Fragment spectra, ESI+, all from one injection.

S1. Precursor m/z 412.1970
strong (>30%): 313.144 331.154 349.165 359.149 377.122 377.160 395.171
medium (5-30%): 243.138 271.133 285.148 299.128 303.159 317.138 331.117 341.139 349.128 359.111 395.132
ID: C20H30NO8+; most likely C20H26O8 as [M+NH4]+. No structure assigned. Observed at 5.0 min.
Assigned peaks: m/z 395.171 C20H27O8+ (NH3 lost); m/z 377.160 C20H25O7+ (H2O + NH3 lost); m/z 359.149 C20H23O6+ (2 H2O + NH3 lost); m/z 349.165 C19H25O6+ (CH5NO2 lost); m/z 349.128 C18H21O7+ (C2H9NO lost); m/z 341.139 C20H21O5+ (H9NO3 lost); m/z 331.154 C19H23O5+ (CH7NO3 lost); m/z 331.117 C18H19O6+ (C2H11NO2 lost); m/z 317.138 C18H21O5+ (C2H9NO3 lost); m/z 313.144 C19H21O4+ (CH9NO4 lost); m/z 303.159 C18H23O4+; m/z 299.128 C18H19O4+; m/z 285.148 C18H21O3+; m/z 271.133 C17H19O3+; m/z 243.138 C16H19O2+

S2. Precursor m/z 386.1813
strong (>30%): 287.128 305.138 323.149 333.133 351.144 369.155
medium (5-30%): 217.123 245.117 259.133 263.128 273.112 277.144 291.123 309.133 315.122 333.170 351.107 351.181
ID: C18H28NO8+; most likely C18H24O8 as [M+NH4]+. No structure assigned. Observed at 5.1 min.
Assigned peaks: m/z 369.155 C18H25O8+ (NH3 lost); m/z 351.144 C18H23O7+ (H2O + NH3 lost); m/z 333.133 C18H21O6+ (2 H2O + NH3 lost); m/z 323.149 C17H23O6+ (CH5NO2 lost); m/z 315.122 C18H19O5+ (H9NO3 lost); m/z 309.133 C16H21O6+ (C2H7NO2 lost); m/z 305.138 C17H21O5+ (CH7NO3 lost); m/z 291.123 C16H19O5+ (C2H9NO3 lost); m/z 287.128 C17H19O4+ (CH9NO4 lost); m/z 277.144 C16H21O4+; m/z 273.112 C16H17O4+; m/z 263.128 C15H19O4+; m/z 259.133 C16H19O3+; m/z 245.117 C15H17O3+; m/z 217.123 C14H17O2+

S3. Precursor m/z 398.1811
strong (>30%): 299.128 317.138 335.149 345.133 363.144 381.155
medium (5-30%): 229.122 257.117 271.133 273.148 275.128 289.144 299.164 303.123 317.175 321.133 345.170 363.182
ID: C19H28NO8+; most likely C19H24O8 as [M+NH4]+. No structure assigned. Observed at 5.1 min.
Assigned peaks: m/z 381.155 C19H25O8+ (NH3 lost); m/z 363.144 C19H23O7+ (H2O + NH3 lost); m/z 345.133 C19H21O6+ (2 H2O + NH3 lost); m/z 335.149 C18H23O6+ (CH5NO2 lost); m/z 321.133 C17H21O6+ (C2H7NO2 lost); m/z 317.138 C18H21O5+ (CH7NO3 lost); m/z 303.123 C17H19O5+ (C2H9NO3 lost); m/z 299.128 C18H19O4+ (CH9NO4 lost); m/z 289.144 C17H21O4+; m/z 275.128 C16H19O4+; m/z 273.148 C17H21O3+; m/z 271.133 C17H19O3+; m/z 257.117 C16H17O3+; m/z 229.122 C15H17O2+

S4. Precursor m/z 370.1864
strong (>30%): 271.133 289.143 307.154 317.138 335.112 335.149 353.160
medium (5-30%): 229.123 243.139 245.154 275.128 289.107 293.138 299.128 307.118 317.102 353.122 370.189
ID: C18H28NO7+; most likely C18H24O7 as [M+NH4]+. No structure assigned. Observed at 5.1 min.
Assigned peaks: m/z 370.189 C18H28NO7+ (precursor); m/z 353.160 C18H25O7+ (NH3 lost); m/z 335.149 C18H23O6+ (H2O + NH3 lost); m/z 317.138 C18H21O5+ (2 H2O + NH3 lost); m/z 307.154 C17H23O5+ (CH5NO2 lost); m/z 307.118 C16H19O6+ (C2H9NO lost); m/z 299.128 C18H19O4+ (H9NO3 lost); m/z 293.138 C16H21O5+ (C2H7NO2 lost); m/z 289.143 C17H21O4+ (CH7NO3 lost); m/z 289.107 C16H17O5+ (C2H11NO2 lost); m/z 275.128 C16H19O4+ (C2H9NO3 lost); m/z 271.133 C17H19O3+ (CH9NO4 lost); m/z 245.154 C16H21O2+; m/z 243.139 C16H19O2+; m/z 229.123 C15H17O2+

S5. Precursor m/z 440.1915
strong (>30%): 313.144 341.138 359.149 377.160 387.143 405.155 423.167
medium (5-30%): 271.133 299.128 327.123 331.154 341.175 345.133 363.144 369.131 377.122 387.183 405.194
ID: C21H30NO9+; most likely C21H26O9 as [M+NH4]+. No structure assigned. Observed at 5.1 min.
Assigned peaks: m/z 405.155 C21H25O8+ (H2O + NH3 lost); m/z 387.143 C21H23O7+ (2 H2O + NH3 lost); m/z 377.160 C20H25O7+ (CH5NO2 lost); m/z 363.144 C19H23O7+ (C2H7NO2 lost); m/z 359.149 C20H23O6+ (CH7NO3 lost); m/z 345.133 C19H21O6+ (C2H9NO3 lost); m/z 341.138 C20H21O5+ (CH9NO4 lost); m/z 331.154 C19H23O5+; m/z 327.123 C19H19O5+; m/z 313.144 C19H21O4+; m/z 299.128 C18H19O4+; m/z 271.133 C17H19O3+

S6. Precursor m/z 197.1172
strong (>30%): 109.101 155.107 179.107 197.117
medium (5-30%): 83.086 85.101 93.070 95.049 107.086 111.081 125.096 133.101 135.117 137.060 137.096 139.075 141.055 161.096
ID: Ion formula C11H17O3+; adduct and structure open. Observed at 5.1 min.
Assigned peaks: m/z 197.117 C11H17O3+ (precursor); m/z 179.107 C11H15O2+ (H2O lost); m/z 161.096 C11H13O+ (2 H2O lost); m/z 155.107 C9H15O2+ (C2H2O lost); m/z 141.055 C7H9O3+ (C4H8 lost); m/z 139.075 C8H11O2+ (C3H6O lost); m/z 137.096 C9H13O+ (C2H4O2 lost); m/z 137.060 C8H9O2+ (C3H8O lost); m/z 135.117 C10H15+ (CH2O3 lost); m/z 125.096 C8H13O+ (C3H4O2 lost); m/z 111.081 C7H11O+ (C4H6O2 lost); m/z 109.101 C8H13+ (C3H4O3 lost); m/z 107.086 C8H11+ (C3H6O3 lost); m/z 95.049 C6H7O+; m/z 93.070 C7H9+; m/z 85.101 C6H13+; m/z 83.086 C6H11+

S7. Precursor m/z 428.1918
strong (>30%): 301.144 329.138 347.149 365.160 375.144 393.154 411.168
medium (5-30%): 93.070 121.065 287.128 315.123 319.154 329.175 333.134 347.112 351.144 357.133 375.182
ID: C20H30NO9+; most likely C20H26O9 as [M+NH4]+. No structure assigned. Observed at 5.1 min.
Assigned peaks: m/z 393.154 C20H25O8+ (H2O + NH3 lost); m/z 375.144 C20H23O7+ (2 H2O + NH3 lost); m/z 365.160 C19H25O7+ (CH5NO2 lost); m/z 357.133 C20H21O6+ (H9NO3 lost); m/z 351.144 C18H23O7+ (C2H7NO2 lost); m/z 347.149 C19H23O6+ (CH7NO3 lost); m/z 333.134 C18H21O6+ (C2H9NO3 lost); m/z 329.138 C19H21O5+ (CH9NO4 lost); m/z 319.154 C18H23O5+; m/z 315.123 C18H19O5+; m/z 301.144 C18H21O4+; m/z 287.128 C17H19O4+; m/z 121.065 C8H9O+; m/z 93.070 C7H9+

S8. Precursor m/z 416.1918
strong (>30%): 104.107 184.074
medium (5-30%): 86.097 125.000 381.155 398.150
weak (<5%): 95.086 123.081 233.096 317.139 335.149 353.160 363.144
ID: Level 4: C19H30NO9+. Observed at 5.2 min.
Assigned peaks: m/z 381.155 C19H25O8+ (H2O + NH3 lost); m/z 184.074 C9H12O4+•

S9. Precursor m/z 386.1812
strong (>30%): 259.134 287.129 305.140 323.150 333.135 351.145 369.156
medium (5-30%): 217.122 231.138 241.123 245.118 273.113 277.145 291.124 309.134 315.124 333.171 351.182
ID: C18H28NO8+; most likely C18H24O8 as [M+NH4]+. No structure assigned. Observed at 5.2 min.
Assigned peaks: m/z 369.156 C18H25O8+ (NH3 lost); m/z 351.145 C18H23O7+ (H2O + NH3 lost); m/z 333.135 C18H21O6+ (2 H2O + NH3 lost); m/z 315.124 C18H19O5+ (H9NO3 lost); m/z 309.134 C16H21O6+ (C2H7NO2 lost); m/z 305.140 C17H21O5+ (CH7NO3 lost); m/z 291.124 C16H19O5+ (C2H9NO3 lost); m/z 287.129 C17H19O4+ (CH9NO4 lost); m/z 277.145 C16H21O4+; m/z 273.113 C16H17O4+; m/z 259.134 C16H19O3+; m/z 245.118 C15H17O3+; m/z 241.123 C16H17O2+; m/z 231.138 C15H19O2+; m/z 217.122 C14H17O2+

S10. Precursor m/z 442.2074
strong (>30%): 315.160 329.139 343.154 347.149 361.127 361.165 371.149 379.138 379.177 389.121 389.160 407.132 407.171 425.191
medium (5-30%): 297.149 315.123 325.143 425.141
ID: C21H32NO9+; most likely C21H28O9 as [M+NH4]+. No structure assigned. Observed at 5.2 min.
Assigned peaks: m/z 407.171 C21H27O8+ (H2O + NH3 lost); m/z 389.160 C21H25O7+ (2 H2O + NH3 lost); m/z 379.177 C20H27O7+ (CH5NO2 lost); m/z 379.138 C19H23O8+ (C2H9NO lost); m/z 371.149 C21H23O6+ (H9NO3 lost); m/z 361.165 C20H25O6+ (CH7NO3 lost); m/z 347.149 C19H23O6+ (C2H9NO3 lost); m/z 343.154 C20H23O5+ (CH9NO4 lost); m/z 329.139 C19H21O5+; m/z 325.143 C20H21O4+; m/z 315.160 C19H23O4+; m/z 315.123 C18H19O5+; m/z 297.149 C19H21O3+

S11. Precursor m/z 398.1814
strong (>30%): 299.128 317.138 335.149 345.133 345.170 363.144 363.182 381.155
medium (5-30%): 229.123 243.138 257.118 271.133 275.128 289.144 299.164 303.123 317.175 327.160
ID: C19H28NO8+; most likely C19H24O8 as [M+NH4]+. No structure assigned. Observed at 5.2 min.
Assigned peaks: m/z 381.155 C19H25O8+ (NH3 lost); m/z 363.144 C19H23O7+ (H2O + NH3 lost); m/z 345.133 C19H21O6+ (2 H2O + NH3 lost); m/z 335.149 C18H23O6+ (CH5NO2 lost); m/z 317.138 C18H21O5+ (CH7NO3 lost); m/z 303.123 C17H19O5+ (C2H9NO3 lost); m/z 299.128 C18H19O4+ (CH9NO4 lost); m/z 289.144 C17H21O4+; m/z 275.128 C16H19O4+; m/z 271.133 C17H19O3+; m/z 257.118 C16H17O3+; m/z 243.138 C16H19O2+; m/z 229.123 C15H17O2+

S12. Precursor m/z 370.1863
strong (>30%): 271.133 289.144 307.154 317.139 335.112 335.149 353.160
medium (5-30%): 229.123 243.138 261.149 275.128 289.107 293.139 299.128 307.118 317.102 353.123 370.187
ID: C18H28NO7+; most likely C18H24O7 as [M+NH4]+. No structure assigned. Observed at 5.2 min.
Assigned peaks: m/z 370.187 C18H28NO7+ (precursor); m/z 353.160 C18H25O7+ (NH3 lost); m/z 335.149 C18H23O6+ (H2O + NH3 lost); m/z 317.139 C18H21O5+ (2 H2O + NH3 lost); m/z 307.154 C17H23O5+ (CH5NO2 lost); m/z 307.118 C16H19O6+ (C2H9NO lost); m/z 299.128 C18H19O4+ (H9NO3 lost); m/z 293.139 C16H21O5+ (C2H7NO2 lost); m/z 289.144 C17H21O4+ (CH7NO3 lost); m/z 289.107 C16H17O5+ (C2H11NO2 lost); m/z 275.128 C16H19O4+ (C2H9NO3 lost); m/z 271.133 C17H19O3+ (CH9NO4 lost); m/z 261.149 C16H21O3+; m/z 243.138 C16H19O2+; m/z 229.123 C15H17O2+

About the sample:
Source given for the study: Ocean Environmental Samples
Acquired on: Q Exactive
Study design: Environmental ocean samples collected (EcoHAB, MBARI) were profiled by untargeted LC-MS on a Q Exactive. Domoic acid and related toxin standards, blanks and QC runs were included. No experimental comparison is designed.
Method: Q Exactive
Study: 220420 EcoHABMBARI0421 EnvMetabOrbi
